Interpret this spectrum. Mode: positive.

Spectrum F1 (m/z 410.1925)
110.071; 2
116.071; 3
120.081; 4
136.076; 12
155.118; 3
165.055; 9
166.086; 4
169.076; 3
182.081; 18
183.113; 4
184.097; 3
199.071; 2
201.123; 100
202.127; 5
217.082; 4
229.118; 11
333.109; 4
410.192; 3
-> Ion C19H28N3O7+, likely [M+H]+ of C19H27N3O7; structure open. Estimated probability 0.91. Retention 2.2 min.
Annotated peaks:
  410.192 C19H28N3O7+ precursor
  229.118 C10H17N2O4+
  201.123 C9H17N2O3+
  183.113 C9H15N2O2+
  182.081 C9H12NO3+
  166.086 C9H12NO2+
  165.055 C9H9O3+
  136.076 C8H10NO+
  120.081 C8H10N+

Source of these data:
Organism or sample type: Chryseobacterium sp. YR485
Acquired on: Q Exactive
Preparation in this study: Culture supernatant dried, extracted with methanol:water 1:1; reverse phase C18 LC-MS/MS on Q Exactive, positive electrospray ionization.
Medium: R2A
Strain: Chryseobacterium sp. YR485
Extract: methanol-water (1:1)
Method: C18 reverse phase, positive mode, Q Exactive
Material: culture supernatant
Title: Populus trees 153 microbial isolates
